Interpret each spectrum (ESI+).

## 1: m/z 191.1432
55.0551=4 C4H7+
67.0549=3 C5H7+
69.0343=14 C4H5O+
69.0707=7 C5H9+
79.0550=4 C6H7+
81.0706=3 C6H9+
83.0498=12 C5H7O+
83.0862=2 C6H11+
91.0549=6 C7H7+
93.0704=7 C7H9+ (loss of C6H10O)
95.0860=4 C7H11+ (loss of C6H8O)
97.0651=2 C6H9O+ (loss of C7H10)
103.0546=2 C8H7+ (loss of C5H12O)
105.0703=8 C8H9+ (loss of C5H10O)
107.0860=25 C8H11+ (loss of C5H8O)
109.0654=3 C7H9O+ (loss of C6H10)
119.0859=7 C9H11+ (loss of C4H8O)
121.0650=6 C8H9O+ (loss of C5H10)
121.1014=10 C9H13+ (loss of C4H6O)
123.0807=2 C8H11O+ (loss of C5H8)
131.0491=2
131.0857=11 C10H11+ (loss of C3H8O)
133.1013=14 C10H13+ (loss of C3H6O)
135.0805=14 C9H11O+ (loss of C4H8)
135.1174=2 C10H15+ (loss of C3H4O)
143.0857=4 C11H11+ (loss of C2H8O)
145.1013=6 C11H13+ (loss of C2H6O)
147.1169=7 C11H15+ (loss of C2H4O)
149.0959=5 C10H13O+ (loss of C3H6)
149.1325=6 C11H17+ (loss of C2H2O)
158.1091=7 C12H14+•
161.0962=5 C11H13O+ (loss of C2H6)
163.1482=2 C12H19+ (loss of CO)
173.1326=14 C13H17+ (loss of H2O)
176.1199=3 C12H16O+•
191.1431=100 C13H19O+ precursor
Interpretation: Composition C13H19O+; not identified further. Estimated probability 1.00. Collision energy 27.5.

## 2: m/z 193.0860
55.0187=3
55.0551=2
67.0550=5 C5H7+
79.0549=13 C6H7+
81.0341=2
81.0707=4 C6H9+
83.0498=3
91.0548=8 C7H7+
93.0705=6 C7H9+
95.0497=13 C6H7O+ (loss of C5H6O2)
95.0860=8 C7H11+ (loss of C4H2O3)
103.0546=14 C8H7+ (loss of C3H6O3)
105.0703=93 C8H9+ (loss of C3H4O3)
107.0857=6 C8H11+ (loss of C3H2O3)
109.0650=4
109.1015=10 C8H13+ (loss of C3O3)
115.0545=20 C9H7+ (loss of C2H6O3)
118.0415=11 C8H6O+•
119.0859=11 C9H11+ (loss of C2H2O3)
121.1013=4
123.0442=2
123.0805=4 C8H11O+ (loss of C3H2O2)
131.0493=3
133.0648=89 C9H9O+ (loss of C2H4O2)
133.1013=11
135.1170=9
137.0959=4 C9H13O+ (loss of C2O2)
143.0602=9
147.1168=4
150.0677=5
151.0391=4 C8H7O3+ (loss of C3H6)
151.1117=2
161.0597=100 C10H9O2+ (loss of CH4O)
165.0910=4
175.1481=6
193.0860=17 C11H13O3+ precursor
Interpretation: Composition C11H13O3+; not identified further. Estimated probability 1.00. Collision energy 27.5.

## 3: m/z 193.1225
55.0551=12 C4H7+
67.0551=22 C5H7+
69.0707=11 C5H9+
71.0500=8 C4H7O+
79.0549=27 C6H7+
81.0342=19 C5H5O+
81.0706=27 C6H9+
83.0498=15 C5H7O+
91.0548=37 C7H7+
93.0705=38 C7H9+
95.0497=38 C6H7O+ (loss of C6H10O)
95.0860=21 C7H11+ (loss of C5H6O2)
97.0653=15 C6H9O+ (loss of C6H8O)
105.0703=100 C8H9+ (loss of C4H8O2)
107.0859=29 C8H11+ (loss of C4H6O2)
109.0652=16 C7H9O+ (loss of C5H8O)
109.1015=15 C8H13+ (loss of C4H4O2)
115.0545=10 C9H7+ (loss of C3H10O2)
119.0858=45 C9H11+ (loss of C3H6O2)
121.1015=11 C9H13+ (loss of C3H4O2)
123.0807=12 C8H11O+ (loss of C4H6O)
131.0856=10 C10H11+ (loss of C2H6O2)
133.0650=40 C9H9O+ (loss of C3H8O)
133.1013=80 C10H13+ (loss of C2H4O2)
135.0805=25 C9H11O+ (loss of C3H6O)
135.1169=15 C10H15+ (loss of C2H2O2)
137.0960=9 C9H13O+ (loss of C3H4O)
147.1168=65 C11H15+ (loss of CH2O2)
149.0961=10 C10H13O+ (loss of C2H4O)
151.1120=8 C10H15O+ (loss of C2H2O)
157.1013=13 C12H13+ (loss of 2 H2O)
161.0598=45
165.1276=16 C11H17O+ (loss of CO)
175.1120=36 C12H15O+ (loss of H2O)
175.1481=14
193.1225=46 C12H17O2+ precursor
Interpretation: Composition C12H17O2+; not identified further. Estimated probability 1.00. Collision energy 27.5.
Possible structures for C12H18O3 [M+H-H2O]+ (probability): 14% Jasmonic acid, CCC=CCC1C(=O)CCC1CC(=O)O | 86% something else

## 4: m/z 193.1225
55.0186=7 C3H3O+
55.0551=14 C4H7+
57.0344=95 C3H5O+
67.0550=33 C5H7+
79.0550=31 C6H7+
81.0342=97 C5H5O+
81.0706=23 C6H9+
83.0862=12 C6H11+
85.0653=9 C5H9O+
91.0548=76 C7H7+
93.0704=73 C7H9+
95.0497=54 C6H7O+ (loss of C6H10O)
95.0859=7 C7H11+ (loss of C5H6O2)
105.0451=6
105.0703=61 C8H9+ (loss of C4H8O2)
107.0495=12 C7H7O+ (loss of C5H10O)
107.0860=11 C8H11+ (loss of C4H6O2)
109.0651=10 C7H9O+ (loss of C5H8O)
109.1017=12 C8H13+ (loss of C4H4O2)
117.0701=13 C9H9+ (loss of C3H8O2)
119.0858=100 C9H11+ (loss of C3H6O2)
121.0651=64 C8H9O+ (loss of C4H8O)
129.0701=12 C10H9+ (loss of C2H8O2)
131.0860=11 C10H11+ (loss of C2H6O2)
133.0650=20 C9H9O+ (loss of C3H8O)
133.1013=38 C10H13+ (loss of C2H4O2)
137.0962=30 C9H13O+ (loss of C3H4O)
142.0777=9
146.0725=16 C10H10O+•
147.0805=38 C10H11O+ (loss of C2H6O)
147.1168=52 C11H15+ (loss of CH2O2)
157.1014=16 C12H13+ (loss of 2 H2O)
160.0880=7
161.0601=7
175.1119=55 C12H15O+ (loss of H2O)
193.1225=22 C12H17O2+ precursor
Interpretation: Composition C12H17O2+; not identified further. Estimated probability 1.00. Collision energy 27.5.

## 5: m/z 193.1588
55.0551=14 C4H7+
57.0708=5 C4H9+
67.0551=18 C5H7+
69.0343=11 C4H5O+
69.0707=15 C5H9+
71.0498=4
79.0549=6 C6H7+
81.0706=26 C6H9+
83.0498=17 C5H7O+
83.0862=10 C6H11+
85.0654=4
91.0548=9 C7H7+
93.0704=16 C7H9+
95.0497=4 C6H7O+ (loss of C7H14)
95.0861=51 C7H11+ (loss of C6H10O)
105.0703=20 C8H9+ (loss of C5H12O)
107.0859=41 C8H11+ (loss of C5H10O)
109.0652=14 C7H9O+ (loss of C6H12)
109.1015=66 C8H13+ (loss of C5H8O)
111.0809=7 C7H11O+ (loss of C6H10)
119.0858=53 C9H11+ (loss of C4H10O)
121.1014=25 C9H13+ (loss of C4H8O)
123.0807=33 C8H11O+ (loss of C5H10)
123.1170=10 C9H15+ (loss of C4H6O)
133.0654=4
133.1013=37 C10H13+ (loss of C3H8O)
135.1169=100 C10H15+ (loss of C3H6O)
137.0961=26 C9H13O+ (loss of C4H8)
138.1041=4
147.1169=5 C11H15+ (loss of C2H6O)
149.1326=17 C11H17+ (loss of C2H4O)
151.1118=9 C10H15O+ (loss of C3H6)
151.1481=9 C11H19+ (loss of C2H2O)
161.0599=5
175.1482=45 C13H19+ (loss of H2O)
193.1588=79 C13H21O+ precursor
Interpretation: Composition C13H21O+; not identified further. Estimated probability 1.00. Collision energy 27.5.
Possible structures for C13H20O [M+H]+ (probability): 12% Ionone, CC(=O)C=CC1C(C)=CCCC1(C)C | 88% something else

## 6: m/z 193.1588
55.0551=15 C4H7+
57.0706=4
67.0551=19 C5H7+
69.0342=7 C4H5O+
69.0706=17 C5H9+
71.0497=3
79.0547=6 C6H7+
81.0705=25 C6H9+
83.0497=16 C5H7O+
83.0862=10 C6H11+
85.0652=4 C5H9O+
91.0549=10 C7H7+
93.0704=20 C7H9+
95.0497=5 C6H7O+ (loss of C7H14)
95.0860=50 C7H11+ (loss of C6H10O)
97.0651=3
105.0703=20 C8H9+ (loss of C5H12O)
107.0859=48 C8H11+ (loss of C5H10O)
109.0653=13 C7H9O+ (loss of C6H12)
109.1015=68 C8H13+ (loss of C5H8O)
111.0808=8 C7H11O+ (loss of C6H10)
119.0857=59 C9H11+ (loss of C4H10O)
121.1013=29 C9H13+ (loss of C4H8O)
123.0806=30 C8H11O+ (loss of C5H10)
123.1167=10 C9H15+ (loss of C4H6O)
133.1012=44 C10H13+ (loss of C3H8O)
135.1168=100 C10H15+ (loss of C3H6O)
137.0960=22 C9H13O+ (loss of C4H8)
147.1166=4
149.1326=19 C11H17+ (loss of C2H4O)
151.1117=10 C10H15O+ (loss of C3H6)
151.1482=7 C11H19+ (loss of C2H2O)
161.0596=4
165.1637=3
175.1482=45 C13H19+ (loss of H2O)
193.1587=67 C13H21O+ precursor
Interpretation: Composition C13H21O+; not identified further. Estimated probability 1.00. Collision energy 27.5.
Possible structures for C13H20O [M+H]+ (probability): 12% Ionone, CC(=O)C=CC1C(C)=CCCC1(C)C | 88% something else

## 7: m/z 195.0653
53.0395=5 C4H5+
55.0186=3
67.0550=7 C5H7+
69.0343=3
71.0135=4
73.0291=2
77.0393=6 C6H5+
79.0549=19 C6H7+
81.0341=5 C5H5O+
81.0707=5 C6H9+
91.0548=10 C7H7+
93.0704=10 C7H9+
95.0496=100 C6H7O+
97.0288=10 C5H5O2+ (loss of C5H6O2)
103.0547=14 C8H7+ (loss of C2H4O4)
105.0450=7
105.0703=2
107.0495=45 C7H7O+ (loss of C3H4O3)
109.0288=85 C6H5O2+ (loss of C4H6O2)
109.0649=2
121.0650=17 C8H9O+ (loss of C2H2O3)
121.1014=3
123.0443=16 C7H7O2+ (loss of C3H4O2)
125.0235=12 C6H5O3+ (loss of C4H6O)
125.0598=9 C7H9O2+ (loss of C3H2O2)
127.0387=5 C6H7O3+ (loss of C4H4O)
131.0491=8 C9H7O+ (loss of CH2O2 + H2O)
135.0441=8 C8H7O2+ (loss of C2H4O2)
149.0598=20 C9H9O2+ (loss of CH2O2)
151.0390=45 C8H7O3+ (loss of C2H4O)
153.0546=12 C8H9O3+ (loss of C2H2O)
159.0445=5 C10H7O2+ (loss of 2 H2O)
163.0392=2
177.0544=20 C10H9O3+ (loss of H2O)
195.0654=7 C10H11O4+ precursor
Interpretation: Composition C10H11O4+; not identified further. Estimated probability 1.00. Collision energy 27.5.

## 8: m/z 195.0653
53.0395=6 C4H5+
55.0187=13 C3H3O+
67.0550=13 C5H7+
69.0343=4
71.0135=5 C3H3O2+
77.0393=11 C6H5+
79.0549=71 C6H7+
81.0342=17 C5H5O+
81.0706=17 C6H9+
83.0497=4 C5H7O+
91.0548=14 C7H7+
93.0705=14 C7H9+
95.0134=10 C5H3O2+
95.0497=100 C6H7O+
97.0288=9 C5H5O2+ (loss of C5H6O2)
103.0547=22 C8H7+ (loss of C2H4O4)
105.0340=6 C7H5O+ (loss of C3H6O3)
105.0451=9
105.0703=4
107.0495=71 C7H7O+ (loss of C3H4O3)
109.0288=78 C6H5O2+ (loss of C4H6O2)
109.0652=10 C7H9O+ (loss of C3H2O3)
121.0650=21 C8H9O+ (loss of C2H2O3)
123.0443=21 C7H7O2+ (loss of C3H4O2)
125.0235=17 C6H5O3+ (loss of C4H6O)
125.0599=10 C7H9O2+ (loss of C3H2O2)
127.0391=6 C6H7O3+ (loss of C4H4O)
131.0494=9 C9H7O+ (loss of CH2O2 + H2O)
133.0287=5 C8H5O2+ (loss of C2H6O2)
135.0440=9 C8H7O2+ (loss of C2H4O2)
149.0598=24 C9H9O2+ (loss of CH2O2)
151.0390=76 C8H7O3+ (loss of C2H4O)
153.0546=39 C8H9O3+ (loss of C2H2O)
159.0439=5 C10H7O2+ (loss of 2 H2O)
177.0547=15 C10H9O3+ (loss of H2O)
195.0654=9 C10H11O4+ precursor
Interpretation: Composition C10H11O4+; not identified further. Estimated probability 1.00. Collision energy 27.5.

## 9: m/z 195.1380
53.0394=3
55.0186=4
55.0551=16 C4H7+
57.0344=5 C3H5O+
67.0550=59 C5H7+
69.0707=12 C5H9+
69.8977=4
71.0499=6 C4H7O+
79.0549=42 C6H7+
81.0342=11 C5H5O+
81.0705=100 C6H9+
83.0498=24 C5H7O+
83.0863=8 C6H11+
85.0654=3
91.0547=25 C7H7+
93.0704=62 C7H9+
95.0497=9 C6H7O+
95.0860=41 C7H11+
97.0653=13 C6H9O+ (loss of C6H10O)
105.0702=11 C8H9+ (loss of C4H10O2)
107.0859=23 C8H11+ (loss of C4H8O2)
109.0651=6 C7H9O+ (loss of C5H10O)
109.1013=4 C8H13+ (loss of C4H6O2)
111.0807=5 C7H11O+ (loss of C5H8O)
117.0701=10 C9H9+ (loss of C3H10O2)
119.0859=4
121.0650=5 C8H9O+ (loss of C4H10O)
121.1012=6 C9H13+ (loss of C3H6O2)
131.0855=15 C10H11+ (loss of C2H8O2)
133.1012=14 C10H13+ (loss of C2H6O2)
135.0804=4 C9H11O+ (loss of C3H8O)
135.1169=28 C10H15+ (loss of C2H4O2)
149.1323=16 C11H17+ (loss of CH2O2)
159.1168=17 C12H15+ (loss of 2 H2O)
177.1275=13 C12H17O+ (loss of H2O)
195.1380=30 C12H19O2+ precursor
Interpretation: Composition C12H19O2+; not identified further. Estimated probability 1.00. Collision energy 27.5.

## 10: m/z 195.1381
55.0186=3
55.0551=15 C4H7+
57.0343=3
67.0550=65 C5H7+
69.0707=15 C5H9+
71.0501=5 C4H7O+
79.0549=35 C6H7+
81.0342=9 C5H5O+
81.0706=100 C6H9+
83.0498=11 C5H7O+
83.0861=7 C6H11+
85.0652=3
89.0602=4
91.0549=22 C7H7+
93.0704=55 C7H9+
95.0497=9 C6H7O+
95.0861=40 C7H11+
97.0654=9 C6H9O+ (loss of C6H10O)
100.0249=3
105.0704=10 C8H9+ (loss of C4H10O2)
107.0859=23 C8H11+ (loss of C4H8O2)
109.1014=3
111.0806=5 C7H11O+ (loss of C5H8O)
117.0701=8 C9H9+ (loss of C3H10O2)
121.0650=4
121.1014=9 C9H13+ (loss of C3H6O2)
130.9632=3
131.0856=11 C10H11+ (loss of C2H8O2)
133.1013=14 C10H13+ (loss of C2H6O2)
135.0806=3
135.1169=33 C10H15+ (loss of C2H4O2)
149.1326=22 C11H17+ (loss of CH2O2)
159.1170=19 C12H15+ (loss of 2 H2O)
171.9897=3
177.1273=14 C12H17O+ (loss of H2O)
195.1382=18 C12H19O2+ precursor
Interpretation: Composition C12H19O2+; not identified further. Estimated probability 1.00. Collision energy 27.5.

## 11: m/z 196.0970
91.0548=3 C7H7+
117.0576=2
118.0654=10 C8H8N+ (loss of C2H6O3)
125.0598=2
127.0393=3 C6H7O3+ (loss of C4H7N)
136.0757=2
137.0598=1
146.0601=33 C9H8NO+ (loss of CH6O2)
164.0706=10 C9H10NO2+ (loss of CH4O)
178.0862=52 C10H12NO2+ (loss of H2O)
181.0729=1
196.0969=100 C10H14NO3+ precursor
Interpretation: Ion C10H14NO3+, likely [M+H]+ of C10H13NO3; structure open. Estimated probability 0.96. Collision energy 27.5.
Possible structures for C10H13NO3 [M+H]+ (probability): 13% methyl 5-(1-hydroxyethyl)-4-methylpyridine-3-carboxylate, COC(=O)c1cncc(C(C)O)c1C | 87% something else

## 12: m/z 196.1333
120.0810=37 C8H10N+ (loss of C3H8O2)
152.1073=3 C9H14NO+ (loss of C2H4O)
164.1071=38 C10H14NO+ (loss of CH4O)
165.1152=2
166.0862=4 C9H12NO2+ (loss of C2H6)
196.1332=100 C11H18NO2+ precursor
Interpretation: Composition C11H18NO2+; not identified further. Estimated probability 0.99. Collision energy 27.5.

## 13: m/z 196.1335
120.0811=39 C8H10N+ (loss of C3H8O2)
152.1071=3 C9H14NO+ (loss of C2H4O)
164.1072=44 C10H14NO+ (loss of CH4O)
165.1148=2
166.0865=4 C9H12NO2+ (loss of C2H6)
196.1333=100 C11H18NO2+ precursor
Interpretation: Composition C11H18NO2+; not identified further. Estimated probability 0.99. Collision energy 27.5.

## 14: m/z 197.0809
53.0394=4
55.0187=4 C3H3O+
55.0552=7 C4H7+
67.0551=11 C5H7+
69.0343=4
71.0500=5 C4H7O+
73.0292=5 C3H5O2+
79.0550=34 C6H7+
81.0706=26 C6H9+
83.0497=4
85.0292=4 C4H5O2+
91.0548=9 C7H7+
93.0703=8 C7H9+
95.0497=27 C6H7O+
95.0861=11 C7H11+
97.0290=12 C5H5O2+
99.0445=5 C5H7O2+ (loss of C5H6O2)
105.0703=22 C8H9+ (loss of C2H4O4)
107.0496=9 C7H7O+ (loss of C3H6O3)
107.0859=4 C8H11+ (loss of C2H2O4)
109.0287=4
109.0652=31 C7H9O+ (loss of C3H4O3)
111.0808=69 C7H11O+ (loss of C3H2O3)
123.0444=8 C7H7O2+ (loss of C3H6O2)
123.0809=9 C8H11O+ (loss of C2H2O3)
125.0601=6 C7H9O2+ (loss of C3H4O2)
127.0392=100 C6H7O3+ (loss of C4H6O)
133.0648=15 C9H9O+ (loss of CH2O2 + H2O)
137.0598=16 C8H9O2+ (loss of C2H4O2)
151.0392=29 C8H7O3+ (loss of C2H6O)
151.0754=19 C9H11O2+ (loss of CH2O2)
153.0547=11 C8H9O3+ (loss of C2H4O)
155.0702=5 C8H11O3+ (loss of C2H2O)
161.0595=4
179.0703=61 C10H11O3+ (loss of H2O)
197.0809=29 C10H13O4+ precursor
Interpretation: Ion C10H13O4+, likely [M+H]+ of C10H12O4; structure open. Estimated probability 0.80. Collision energy 27.5.
Possible structures for C10H12O4 [M+H]+ (probability): 15% Sweroside aglycone, C=CC1C(O)OC=C2C(=O)OCCC21 | 85% something else

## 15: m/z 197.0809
67.0550=3
71.0499=5 C4H7O+
79.0549=5 C6H7+
81.0705=6 C6H9+
85.0290=4 C4H5O2+
91.0546=3
93.0704=3
95.0497=11 C6H7O+
95.0860=7 C7H11+
97.0288=10 C5H5O2+
99.0445=5 C5H7O2+ (loss of C5H6O2)
105.0704=6 C8H9+ (loss of C2H4O4)
109.0287=2
109.0651=6 C7H9O+ (loss of C3H4O3)
111.0808=23 C7H11O+ (loss of C3H2O3)
123.0444=3
123.0806=4 C8H11O+ (loss of C2H2O3)
127.0391=100 C6H7O3+ (loss of C4H6O)
132.9585=2
133.0647=5 C9H9O+ (loss of CH2O2 + H2O)
151.0390=5 C8H7O3+ (loss of C2H6O)
151.0752=7 C9H11O2+ (loss of CH2O2)
153.0547=2
179.0702=12 C10H11O3+ (loss of H2O)
197.0808=17 C10H13O4+ precursor
Interpretation: Ion C10H13O4+, likely [M+H]+ of C10H12O4; structure open. Estimated probability 0.80. Collision energy 27.5.
Possible structures for C10H12O4 [M+H]+ (probability): 15% Sweroside aglycone, C=CC1C(O)OC=C2C(=O)OCCC21 | 85% something else

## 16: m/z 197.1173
55.0187=35 C3H3O+
55.0551=12 C4H7+
67.0550=85 C5H7+
69.0342=4
69.0706=20 C5H9+
70.9586=4
71.0499=15 C4H7O+
79.0549=29 C6H7+
81.0705=68 C6H9+
83.0498=14 C5H7O+
83.0861=4
85.0655=9 C5H9O+
91.0548=52 C7H7+
93.0704=21 C7H9+
95.0496=5 C6H7O+
95.0860=7 C7H11+
97.0654=4 C6H9O+
99.0445=3
105.0703=62 C8H9+ (loss of C3H8O3)
107.0859=51 C8H11+ (loss of C3H6O3)
109.0651=9 C7H9O+ (loss of C4H8O2)
109.1015=100 C8H13+ (loss of C3H4O3)
111.9849=5
113.0600=4
119.0858=7 C9H11+ (loss of C2H6O3)
123.1171=12 C9H15+ (loss of C2H2O3)
127.0753=4
132.9582=9
133.1013=77 C10H13+ (loss of CH2O2 + H2O)
150.9688=7
151.1118=16 C10H15O+ (loss of CH2O2)
155.9742=5
161.0963=4 C11H13O+ (loss of 2 H2O)
173.9848=7
179.1068=4 C11H15O2+ (loss of H2O)
197.1169=3 C11H17O3+ precursor
Interpretation: Composition C11H17O3+; not identified further. Estimated probability 0.99. Collision energy 27.5.

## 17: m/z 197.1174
55.0187=5 C3H3O+
55.0551=15 C4H7+
67.0551=5 C5H7+
69.0343=4
71.0499=6 C4H7O+
79.0549=8 C6H7+
81.0706=20 C6H9+
85.0291=4
91.0549=6 C7H7+
93.0704=5 C7H9+
95.0497=11 C6H7O+
95.0860=8 C7H11+
97.0289=9 C5H5O2+
97.0652=5 C6H9O+
99.0446=12 C5H7O2+ (loss of C6H10O)
105.0702=10 C8H9+ (loss of C3H8O3)
107.0858=4 C8H11+ (loss of C3H6O3)
109.0652=19 C7H9O+ (loss of C4H8O2)
111.0808=20 C7H11O+ (loss of C4H6O2)
123.0807=6 C8H11O+ (loss of C3H6O2)
125.0599=61 C7H9O2+ (loss of C4H8O)
127.0391=100 C6H7O3+ (loss of C5H10)
132.9582=3
133.0650=6 C9H9O+ (loss of C2H8O2)
133.1011=4 C10H13+ (loss of CH2O2 + H2O)
137.0598=56 C8H9O2+ (loss of C3H8O)
150.9691=3
151.0392=4
151.0754=10 C9H11O2+ (loss of C2H6O)
155.9743=3
161.0959=6 C11H13O+ (loss of 2 H2O)
173.9847=3
179.0705=10
179.0896=4
179.1068=9 C11H15O2+ (loss of H2O)
197.1177=7 C11H17O3+ precursor
Interpretation: Composition C11H17O3+; not identified further. Estimated probability 1.00. Collision energy 27.5.

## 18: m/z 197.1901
55.0551=44 C4H7+
57.0708=16 C4H9+
67.0550=40 C5H7+
69.0707=28 C5H9+
70.9587=9
71.0499=9 C4H7O+
79.0549=9 C6H7+
81.0705=92 C6H9+
83.0862=36 C6H11+
91.0547=8
93.0705=6 C7H9+
95.0497=10
95.0860=100 C7H11+
97.0289=6
97.1017=29 C7H13+
99.0810=8 C6H11O+ (loss of C7H14)
105.0702=11
107.0857=8 C8H11+ (loss of C5H14O)
109.0652=17
109.1015=94 C8H13+ (loss of C5H12O)
111.0807=11 C7H11O+ (loss of C6H14)
111.9846=6
123.0805=6
123.1170=99 C9H15+ (loss of C4H10O)
127.0391=45
132.9582=16
137.0595=13
137.1325=34 C10H17+ (loss of C3H8O)
150.9688=14
151.0752=6
155.9742=10
165.0546=8
173.9846=15
179.0707=10
179.1797=25 C13H23+ (loss of H2O)
197.1904=6 C13H25O+ precursor
Interpretation: Ion C13H25O+, likely [M+H]+ of C13H24O; structure open. Estimated probability 0.94. Collision energy 27.5.
